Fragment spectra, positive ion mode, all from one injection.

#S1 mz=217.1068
83.050	13	C5H7O+
89.061	7	C4H9O2+
101.060	11	C5H9O2+
111.044	45	C6H7O2+
129.055	22	C6H9O3+
155.070	100
156.076	11
173.081	68	C8H13O4+
199.096	10	C10H15O4+
217.107	63	C10H17O5+ precursor
Interpretation: Ion formula C10H17O5+; adduct and structure open. May be an in-source fragment. Estimated probability 0.99. Elutes at 0.0 min.

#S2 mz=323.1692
89.061	6	C4H9O2+
111.045	17	C6H7O2+
155.072	50
173.081	57	C8H13O4+
199.098	8
209.755	5
217.107	100	C10H17O5+
218.113	9
285.012	5
293.120	5
Interpretation: Ion formula C14H27O8+; adduct and structure open. Likely class: Fatty Acyls. Estimated probability 0.98. Elutes at 0.1 min.

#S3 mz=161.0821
79.030	12	C4H3N2+
93.045	58	C5H5N2+
95.061	17	C5H7N2+
96.045	21
111.056	10
119.061	20	C7H7N2+
120.056	82	C6H6N3+
121.064	24
134.071	16	C7H8N3+
161.082	100	C8H9N4+ precursor
Interpretation: Ion formula C8H9N4+; adduct and structure open. Estimated probability 1.00. Elutes at 0.1 min.

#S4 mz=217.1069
83.050	14	C5H7O+
89.060	9	C4H9O2+
101.060	13	C5H9O2+
111.044	46	C6H7O2+
129.055	21	C6H9O3+
155.070	100
156.074	10
173.081	67	C8H13O4+
199.097	9	C10H15O4+
217.107	76	C10H17O5+ precursor
Interpretation: Ion formula C10H17O5+; adduct and structure open. May be an in-source fragment. Estimated probability 0.99. Elutes at 0.1 min.

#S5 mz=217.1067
83.051	12	C5H7O+
101.060	12	C5H9O2+
111.044	52	C6H7O2+
129.056	21	C6H9O3+
155.070	100
156.074	11
173.081	75	C8H13O4+
174.087	9
194.943	50
217.106	96	C10H17O5+ precursor
Interpretation: Ion formula C10H17O5+; adduct and structure open. Estimated probability 0.99. Elutes at 0.2 min.

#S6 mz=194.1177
89.060	12
109.959	4
135.044	46	C8H7O2+
136.047	6
141.971	3
142.980	5
170.973	7
172.953	4
188.927	7
194.118	100	C11H16NO2+ precursor
Interpretation: Ion formula C11H16NO2+; adduct and structure open. Estimated probability 0.90. Elutes at 0.3 min.

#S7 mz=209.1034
96.045	8	C5H6NO+
149.071	19	C8H9N2O+
175.050	17
175.089	6
192.052	3
192.077	100	C9H10N3O2+
193.082	11
193.100	16
209.107	8
Interpretation: Ion formula C9H13N4O2+; adduct and structure open. Estimated probability 0.91. Elutes at 0.3 min.
Possible structures for C9H12N4O2 [M+H]+ (probability): [3-(carbamoylamino)-4-methylphenyl]urea, Cc1ccc(NC(N)=O)cc1NC(N)=O, p=0.41; [3-(carbamoylamino)-2-methylphenyl]urea, Cc1c(NC(N)=O)cccc1NC(N)=O, p=0.03; not listed, p=0.56

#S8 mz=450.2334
83.050	3
111.046	14	C6H7O2+
129.056	6	C6H9O3+
155.070	100
156.074	11
173.083	22
217.111	17
389.183	9	C18H29O9+
433.207	89	C20H33O10+
434.210	24
Interpretation: Ion formula C20H36NO10+; adduct and structure open. Likely class: Carboxylic acids and derivatives. Estimated probability 0.99. Elutes at 0.4 min.

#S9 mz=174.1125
100.076	15	C5H10NO+
113.964	4
114.092	12	C6H12NO+
115.100	5
123.945	2
128.951	3
131.974	2
146.081	2	C6H12NO3+
146.961	3
174.112	100	C8H16NO3+ precursor
Interpretation: Ion formula C8H16NO3+; adduct and structure open. Estimated probability 0.99. Elutes at 0.4 min.

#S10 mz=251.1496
84.961	13
87.045	11	C4H7O2+
89.061	14
103.077	26	C5H11O2+
116.109	12	C6H14NO+
136.051	26	C6H6N3O+
180.116	30
222.114	13
228.917	14
251.150	100	C12H19N4O2+ precursor
Interpretation: Ion formula C12H19N4O2+; adduct and structure open. This ion alone may not settle the call. Estimated probability 0.92. Elutes at 0.4 min.

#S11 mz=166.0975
106.065	3
121.076	11	C7H9N2+
124.076	7	C7H10NO+
144.997	5
149.071	100	C8H9N2O+
150.074	11
166.097	7	C8H12N3O+ precursor
Interpretation: C8H12N3O+; most likely C8H11N3O as [M+H]+. No structure assigned. Estimated probability 0.82. Elutes at 0.5 min.
Possible structures for C8H11N3O [M+H]+ (probability): (3-amino-4-methylphenyl)urea, Cc1ccc(NC(N)=O)cc1N, p=0.25; (5-amino-2-methylphenyl)urea, Cc1ccc(N)cc1NC(N)=O, p=0.11; (3-amino-2-methylphenyl)urea, Cc1c(N)cccc1NC(N)=O, p=0.03; not listed, p=0.61

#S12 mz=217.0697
83.050	6	C5H7O+
101.060	5	C5H9O2+
111.044	18	C6H7O2+
114.092	7
129.055	10
155.070	37
156.074	4
173.081	28	C7H10N4Na+
200.043	7	C8H7N3NaO2+
217.070	100	C8H10N4NaO2+ precursor
Interpretation: Ion formula C8H10N4NaO2+; adduct and structure open. This ion alone may not settle the call. Estimated probability 0.98. Elutes at 0.5 min.

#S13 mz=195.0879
89.060	7
116.966	13
130.982	13
135.044	7
135.055	24	C7H7N2O+
144.997	35
161.035	10
172.992	43
178.061	100	C8H8N3O2+
179.064	11
Interpretation: Ion formula C8H11N4O2+; adduct and structure open. Estimated probability 1.00. Elutes at 0.5 min.
Possible structures for C8H10N4O2 [M+H]+ (probability): [3-(carbamoylamino)phenyl]urea, NC(=O)Nc1cccc(NC(N)=O)c1, p=0.38; 3-(2-carbamoylhydrazinyl)benzamide, NC(=O)NNc1cccc(C(N)=O)c1, p=0.04; not listed, p=0.58

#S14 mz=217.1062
83.050	11	C5H7O+
89.060	7	C4H9O2+
101.060	11	C5H9O2+
111.044	37	C6H7O2+
129.055	16	C6H9O3+
155.070	72
156.074	8
173.081	54	C8H13O4+
200.043	27
217.109	100	C10H17O5+ precursor
Interpretation: Ion formula C10H17O5+; adduct and structure open. Estimated probability 0.99. Elutes at 0.5 min.

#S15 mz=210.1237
149.071	13	C8H9N2O+
160.063	4
175.086	78	C10H11N2O+
176.090	10
192.077	15
192.113	7	C10H14N3O+
193.097	100	C10H13N2O2+
194.100	13
210.124	31	C10H16N3O2+ precursor
Interpretation: C10H16N3O2+; most likely C10H15N3O2 as [M+H]+. No structure assigned. Likely class: Benzene and substituted derivatives. Estimated probability 0.99. Elutes at 0.6 min.

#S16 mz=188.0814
85.029	4
88.022	5
99.045	4
145.076	10	C9H9N2+
155.070	4
161.083	8
162.092	3
171.055	100	C10H7N2O+
172.059	12
188.082	46	C10H10N3O+ precursor
Interpretation: C10H10N3O+; most likely C10H9N3O as [M+H]+. No structure assigned. Estimated probability 0.93. Elutes at 0.6 min.

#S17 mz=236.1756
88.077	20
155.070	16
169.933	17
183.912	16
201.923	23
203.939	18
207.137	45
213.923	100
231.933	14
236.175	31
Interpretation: Unknown. Elutes at 0.6 min.

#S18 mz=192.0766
106.065	10	C7H8N+
134.047	15
135.044	9	C8H7O2+
147.055	22	C8H7N2O+
149.071	100	C8H9N2O+
150.075	9
175.050	42	C9H7N2O2+
175.086	18
176.054	5
192.077	72	C9H10N3O2+ precursor
Interpretation: Ion formula C9H10N3O2+; adduct and structure open. Estimated probability 1.00. Elutes at 0.7 min.

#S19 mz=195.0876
89.060	12
114.129	12
135.046	23
135.057	22	C7H7N2O+
144.997	17
161.037	8
172.995	21
177.102	9
178.061	100	C8H8N3O2+
179.065	9
Interpretation: Ion formula C8H11N4O2+; adduct and structure open. Estimated probability 1.00. Elutes at 0.7 min.
Possible structures for C8H10N4O2 [M+H]+ (probability): [3-(carbamoylamino)phenyl]urea, NC(=O)Nc1cccc(NC(N)=O)c1, p=0.38; 3-(2-carbamoylhydrazinyl)benzamide, NC(=O)NNc1cccc(C(N)=O)c1, p=0.04; not listed, p=0.58

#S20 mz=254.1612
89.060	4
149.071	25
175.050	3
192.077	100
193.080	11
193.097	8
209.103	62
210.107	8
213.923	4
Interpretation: No confident match or formula. Elutes at 0.7 min.

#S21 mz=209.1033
147.055	3
149.071	25	C8H9N2O+
175.050	10
192.077	100	C9H10N3O2+
193.080	12
209.103	4	C9H13N4O2+ precursor
Interpretation: Ion formula C9H13N4O2+; adduct and structure open. Estimated probability 1.00. Elutes at 0.7 min.

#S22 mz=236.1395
88.076	100	C4H10NO+
149.071	45	C8H9N2O+
155.070	9
169.933	15
183.912	12
201.923	14
203.941	15
213.923	72
231.937	13
236.141	10	C12H18N3O2+ precursor
Interpretation: C12H18N3O2+; most likely C12H17N3O2 as [M+H]+. No structure assigned. Estimated probability 0.94. Elutes at 0.7 min.
Possible structures for C12H17N3O2 [M+H]+ (probability): N-(3-amino-4-methylphenyl)morpholine-4-carboxamide, Cc1ccc(NC(=O)N2CCOCC2)cc1N, p=0.23; N-(5-amino-2-methylphenyl)morpholine-4-carboxamide, Cc1ccc(N)cc1NC(=O)N1CCOCC1, p=0.05; not listed, p=0.72

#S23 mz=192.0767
106.065	10	C7H8N+
121.076	10	C7H9N2+
124.076	5	C7H10NO+
134.047	17
135.044	7	C8H7O2+
147.055	25	C8H7N2O+
149.071	100	C8H9N2O+
150.075	11
175.050	47	C9H7N2O2+
192.077	76	C9H10N3O2+ precursor
Interpretation: Ion formula C9H10N3O2+; adduct and structure open. Estimated probability 1.00. Elutes at 0.7 min.

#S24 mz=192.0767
106.065	9	C7H8N+
121.076	11	C7H9N2+
134.048	14
135.044	8	C8H7O2+
147.055	24	C8H7N2O+
149.071	100	C8H9N2O+
150.075	10
175.050	49	C9H7N2O2+
176.054	7
192.077	73	C9H10N3O2+ precursor
Interpretation: Ion formula C9H10N3O2+; adduct and structure open. Estimated probability 1.00. Elutes at 0.8 min.

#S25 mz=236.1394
88.076	100	C4H10NO+
89.081	4
149.071	33	C8H9N2O+
150.075	3
169.933	4
183.912	4
201.923	4
203.938	4
213.923	19
236.140	9	C12H18N3O2+ precursor
Interpretation: C12H18N3O2+; most likely C12H17N3O2 as [M+H]+. No structure assigned. Estimated probability 0.96. Elutes at 0.9 min.
Possible structures for C12H17N3O2 [M+H]+ (probability): N-(3-amino-4-methylphenyl)morpholine-4-carboxamide, Cc1ccc(NC(=O)N2CCOCC2)cc1N, p=0.23; N-(5-amino-2-methylphenyl)morpholine-4-carboxamide, Cc1ccc(N)cc1NC(=O)N1CCOCC1, p=0.05; not listed, p=0.72

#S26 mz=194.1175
89.060	8
135.044	53	C8H7O2+
136.048	7
141.970	4
142.980	4
149.071	6
170.973	9
172.995	5
177.066	38
194.118	100	C11H16NO2+ precursor
Interpretation: Ion formula C11H16NO2+; adduct and structure open. Estimated probability 0.98. Elutes at 0.9 min.

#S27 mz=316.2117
102.093	19	C5H12NO+
123.093	23
124.096	7
159.067	21	C7H11O4+
176.094	9	C7H14NO4+
216.123	73	C10H18NO4+
217.108	7	C10H17O5+
293.864	7
294.869	15
316.212	100	C16H30NO5+ precursor
Interpretation: C16H30NO5+; most likely C16H29NO5 as [M+H]+. No structure assigned. Estimated probability 0.95. Elutes at 1.0 min.
Possible structures for C16H29NO5 [M+H]+ (probability): COC(=O)CCC(=O)OCCN1C(C)(C)CC(O)CC1(C)C, p=0.37; C=C(CC(=O)OC)OOCCN1C(C)(C)CC(O)CC1(C)C, p=0.04; CC1(C)CC(O)CC(C)(C)N1CCOC(=O)CCCC(=O)O (in silico), p=0.03; not listed, p=0.56

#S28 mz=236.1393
88.076	100	C4H10NO+
89.080	5
149.071	35	C8H9N2O+
150.075	4
169.933	4
201.926	4
203.941	3
213.923	18
231.934	3
236.140	10	C12H18N3O2+ precursor
Interpretation: C12H18N3O2+; most likely C12H17N3O2 as [M+H]+. No structure assigned. Estimated probability 0.96. Elutes at 1.0 min.
Possible structures for C12H17N3O2 [M+H]+ (probability): N-(3-amino-4-methylphenyl)morpholine-4-carboxamide, Cc1ccc(NC(=O)N2CCOCC2)cc1N, p=0.23; N-(5-amino-2-methylphenyl)morpholine-4-carboxamide, Cc1ccc(N)cc1NC(=O)N1CCOCC1, p=0.05; not listed, p=0.72

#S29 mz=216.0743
83.050	9	C5H7O+
89.061	5
101.060	7	C5H9O2+
111.044	30	C6H7O2+
129.055	14
155.070	56
173.081	43
194.944	23
199.098	5
216.074	100	C9H11N3NaO2+ precursor
Interpretation: Ion formula C9H11N3NaO2+; adduct and structure open. This ion alone may not settle the call. Estimated probability 0.91. Elutes at 1.1 min.

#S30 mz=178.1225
88.023	4
91.056	13	C7H7+
96.045	7	C5H6NO+
108.082	6	C7H10N+
119.049	40	C8H7O+
155.977	7
161.073	4
172.953	12
174.985	39
178.122	100	C11H16NO+ precursor
Interpretation: Ion formula C11H16NO+; adduct and structure open. Estimated probability 1.00. Elutes at 1.3 min.
Possible structures for C11H16NO [M]+ (probability): (2-formylphenyl)methyl-trimethylazanium, C[N+](C)(C)Cc1ccccc1C=O, p=0.30; trimethyl-(4-methylbenzoyl)azanium, Cc1ccc(C(=O)[N+](C)(C)C)cc1, p=0.16; (3-formylphenyl)methyl-trimethylazanium, C[N+](C)(C)Cc1cccc(C=O)c1, p=0.05; [(E)-2-(4-hydroxyphenyl)ethenyl]-trimethylazanium, C[N+](C)(C)C=Cc1ccc(O)cc1, p=0.04; not listed, p=0.45

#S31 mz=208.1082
89.060	22
103.076	35	C5H11O2+
147.057	21	C8H7N2O+
149.073	52	C8H9N2O+
184.969	28
185.928	11
191.081	100	C10H11N2O2+
191.118	12
192.080	43
203.938	45
Interpretation: Ion formula C10H14N3O2+; adduct and structure open. Estimated probability 0.96. Elutes at 1.3 min.

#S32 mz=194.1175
89.060	10
109.959	4
135.044	52	C8H7O2+
136.048	5
142.980	3
170.976	6
172.953	4
177.066	6
177.102	27
194.118	100	C11H16NO2+ precursor
Interpretation: Ion formula C11H16NO2+; adduct and structure open. Estimated probability 0.98. Elutes at 1.3 min.

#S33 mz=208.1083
89.060	10
103.076	15	C5H11O2+
149.061	10	C9H9O2+
149.073	54	C8H9N2O+
150.075	5
184.969	18
185.928	8
191.081	100	C10H11N2O2+
192.080	18
203.938	30
Interpretation: Ion formula C10H14N3O2+; adduct and structure open. Estimated probability 0.96. Elutes at 1.4 min.

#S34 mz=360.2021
81.071	4
84.082	3
102.092	100	C5H12NO+
103.096	5
123.117	18	C9H15+
140.069	4
360.202	38	C17H30NO7+ precursor
Interpretation: C17H30NO7+; most likely C17H29NO7 as [M+H]+. No structure assigned. Estimated probability 0.91. Elutes at 1.4 min.
Possible structures for C17H29NO7 [M+H]+ (probability): CC1(C)CC(OC(=O)CC(CC(=O)O)C(=O)O)CC(C)(C)N1CCO (in silico), p=0.13; not listed, p=0.87

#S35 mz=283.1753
89.060	100	C4H9O2+ (*CCOCCO)
90.065	6
99.045	7	C5H7O2+
103.077	6	C5H11O2+
133.086	43
149.073	21
173.998	16
189.994	8
193.099	9
262.018	27
Interpretation: [M+H]+ of C12H26O7: Hexaethylene glycol, OCCOCCOCCOCCOCCOCCO. Likely class: Organooxygen compounds. Estimated probability 0.90. Elutes at 1.4 min.
Possible structures for C12H26O7 [M+H]+ (probability): Hexaethylene glycol, OCCOCCOCCOCCOCCOCCO, p=0.90; not listed, p=0.10

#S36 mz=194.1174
89.060	9
107.050	3	C7H7O+
109.959	3
135.044	51	C8H7O2+
136.047	5
142.980	3
170.973	5
172.953	3
177.105	4
194.117	100	C11H16NO2+ precursor
Interpretation: Ion formula C11H16NO2+; adduct and structure open. Estimated probability 0.99. Elutes at 1.5 min.

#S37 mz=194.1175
89.060	9
107.051	3	C7H7O+
109.959	4
135.044	51	C8H7O2+
136.048	6
141.972	2
142.978	3
170.973	6
172.955	3
194.118	100	C11H16NO2+ precursor
Interpretation: Ion formula C11H16NO2+; adduct and structure open. Estimated probability 0.99. Elutes at 1.6 min.

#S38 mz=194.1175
89.061	6
107.051	3	C7H7O+
109.960	3
135.044	49	C8H7O2+
136.049	5
138.066	7
142.978	3
170.975	6
172.955	3
194.117	100	C11H16NO2+ precursor
Interpretation: Ion formula C11H16NO2+; adduct and structure open. Estimated probability 0.99. Elutes at 1.8 min.

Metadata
Organism: Homo sapiens
Acquired on: Q Exactive
Preparation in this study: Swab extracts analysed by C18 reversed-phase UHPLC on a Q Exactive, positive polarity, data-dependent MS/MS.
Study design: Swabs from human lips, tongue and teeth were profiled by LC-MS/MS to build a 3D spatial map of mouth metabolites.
Method: C18 RP-UHPLC, Q Exactive, positive mode
Material: mouth swab
Data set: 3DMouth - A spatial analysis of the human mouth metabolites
